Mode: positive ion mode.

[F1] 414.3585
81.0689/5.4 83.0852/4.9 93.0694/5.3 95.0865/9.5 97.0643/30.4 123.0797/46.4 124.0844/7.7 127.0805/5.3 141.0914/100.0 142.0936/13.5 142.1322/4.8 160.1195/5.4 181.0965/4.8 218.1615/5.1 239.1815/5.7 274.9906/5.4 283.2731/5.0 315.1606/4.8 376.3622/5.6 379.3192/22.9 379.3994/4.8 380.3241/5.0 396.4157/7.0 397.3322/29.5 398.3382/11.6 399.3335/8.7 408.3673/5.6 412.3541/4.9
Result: Composition C24H48NO4+; not identified further. tR 8.4 min.
Annotated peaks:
  81.0689 C6H9+
  83.0852 C6H11+
  93.0694 C7H9+
  95.0865 C7H11+
  97.0643 C6H9O+
  123.0797 C8H11O+
  141.0914 C8H13O2+
  379.3192 C24H43O3+ loss of H2O + NH3
  397.3322 C24H45O4+ loss of NH3

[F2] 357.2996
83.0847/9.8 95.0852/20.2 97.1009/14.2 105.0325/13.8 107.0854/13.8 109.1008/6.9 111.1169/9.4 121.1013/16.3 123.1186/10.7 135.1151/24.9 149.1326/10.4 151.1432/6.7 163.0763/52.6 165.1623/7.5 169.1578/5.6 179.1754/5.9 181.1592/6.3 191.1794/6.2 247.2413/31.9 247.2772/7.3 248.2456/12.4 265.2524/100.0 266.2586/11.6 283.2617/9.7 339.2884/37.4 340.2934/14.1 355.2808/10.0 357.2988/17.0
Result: C21H40O4, [M+H]+: MG 18:1 or an isomer (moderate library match). Double-bond position and branching are not determined. tR 7.4 min.
Annotated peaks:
  83.0847 C6H11+
  95.0852 C7H11+
  97.1009 C7H13+
  107.0854 C8H11+
  109.1008 C8H13+
  111.1169 C8H15+
  121.1013 C9H13+
  149.1326 C11H17+
  191.1794 C14H23+
  247.2413 C18H31+
  265.2524 C18H33O+ loss of C3H8O3
  283.2617 C18H35O2+ loss of C3H6O2
  339.2884 C21H39O3+ loss of H2O
  357.2988 precursor

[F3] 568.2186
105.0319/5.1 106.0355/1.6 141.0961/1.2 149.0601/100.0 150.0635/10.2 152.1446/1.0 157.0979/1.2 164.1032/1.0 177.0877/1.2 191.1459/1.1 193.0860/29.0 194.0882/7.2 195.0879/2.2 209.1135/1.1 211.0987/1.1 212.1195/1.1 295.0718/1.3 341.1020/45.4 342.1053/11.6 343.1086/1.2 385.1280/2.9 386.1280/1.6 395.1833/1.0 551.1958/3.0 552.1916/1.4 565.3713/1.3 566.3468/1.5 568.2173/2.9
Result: Ion C30H34NO10+, likely [M+NH4]+ of C30H30O10; structure open. Likely class: Benzene and substituted derivatives. tR 6.1 min.
Candidates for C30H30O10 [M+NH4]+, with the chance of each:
  O=C(OCCOCCOC(=O)c1ccccc1C(=O)OCCOCCOC(=O)c1ccccc1)c1ccccc1 (in silico): 15%
  O=C(OCCOCCOC(=O)c1ccc(C(=O)OCCOCCOC(=O)c2ccccc2)cc1)c1ccccc1 (in silico): 6%
  other: 79%
Annotated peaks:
  149.0601 C9H9O2+
  193.0860 C11H13O3+
  341.1020 C19H17O6+
  568.2173 precursor

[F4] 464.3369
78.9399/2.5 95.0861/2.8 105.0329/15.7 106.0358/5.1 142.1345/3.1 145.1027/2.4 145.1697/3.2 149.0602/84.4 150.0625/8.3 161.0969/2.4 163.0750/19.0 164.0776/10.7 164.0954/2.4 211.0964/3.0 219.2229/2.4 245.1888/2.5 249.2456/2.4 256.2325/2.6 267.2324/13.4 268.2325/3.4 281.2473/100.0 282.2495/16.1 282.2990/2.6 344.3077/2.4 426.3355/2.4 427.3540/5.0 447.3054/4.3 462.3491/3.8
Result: Ion C27H46NO5+, likely [M+NH4]+ of C27H42O5; structure open. tR 8.4 min.
Candidates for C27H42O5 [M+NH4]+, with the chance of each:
  CCCCCCC=CCCCCCCCC(=O)OCCOCCOC(=O)c1ccccc1 (in silico): 22%
  other: 78%
Annotated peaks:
  105.0329 C7H5O+
  149.0602 C9H9O2+
  163.0750 C10H11O2+
  267.2324 C17H31O2+
  281.2473 C18H33O2+

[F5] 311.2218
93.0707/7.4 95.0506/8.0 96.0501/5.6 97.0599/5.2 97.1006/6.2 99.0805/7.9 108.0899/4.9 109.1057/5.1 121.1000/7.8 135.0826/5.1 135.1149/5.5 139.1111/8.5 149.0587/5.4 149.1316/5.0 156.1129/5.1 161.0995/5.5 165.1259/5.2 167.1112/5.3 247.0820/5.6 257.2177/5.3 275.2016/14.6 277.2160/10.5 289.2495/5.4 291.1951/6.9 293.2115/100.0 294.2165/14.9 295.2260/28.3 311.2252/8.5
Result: Composition C18H31O4+; not identified further. tR 5.7 min.
Annotated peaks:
  93.0707 C7H9+
  97.1006 C7H13+
  99.0805 C6H11O+
  139.1111 C9H15O+
  149.0587 C9H9O2+
  149.1316 C11H17+
  275.2016 C18H27O2+ loss of 2 H2O
  293.2115 C18H29O3+ loss of H2O
  311.2252 precursor

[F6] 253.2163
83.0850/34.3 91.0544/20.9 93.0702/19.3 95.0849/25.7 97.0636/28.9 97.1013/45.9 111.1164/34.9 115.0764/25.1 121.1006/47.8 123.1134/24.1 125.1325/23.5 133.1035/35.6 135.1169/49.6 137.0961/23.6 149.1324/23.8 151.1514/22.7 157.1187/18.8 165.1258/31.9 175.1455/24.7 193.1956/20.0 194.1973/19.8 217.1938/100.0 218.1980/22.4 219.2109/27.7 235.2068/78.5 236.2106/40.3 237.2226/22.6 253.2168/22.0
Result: Composition C16H29O2+; not identified further. tR 5.9 min.
Annotated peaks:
  83.0850 C6H11+
  91.0544 C7H7+
  93.0702 C7H9+
  95.0849 C7H11+
  97.1013 C7H13+
  111.1164 C8H15+
  121.1006 C9H13+
  125.1325 C9H17+
  135.1169 C10H15+
  137.0961 C9H13O+
  149.1324 C11H17+
  193.1956 C14H25+ loss of C2H4O2
  217.1938 C16H25+ loss of 2 H2O
  235.2068 C16H27O+ loss of H2O
  253.2168 precursor

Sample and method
Sample origin: Homo sapiens
Mass spectrometer: maXis
Study design: Skin and surface swab metabolomics of surfers sampled, covering body sites and the surfboard. The design compares body site and surfboard across volunteers.
Preparation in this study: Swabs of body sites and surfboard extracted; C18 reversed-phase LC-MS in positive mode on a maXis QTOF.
Material: skin swab: Head
Method: C18 reversed phase, positive mode, maXis
Dataset: Surferbiome Ireland
MassIVE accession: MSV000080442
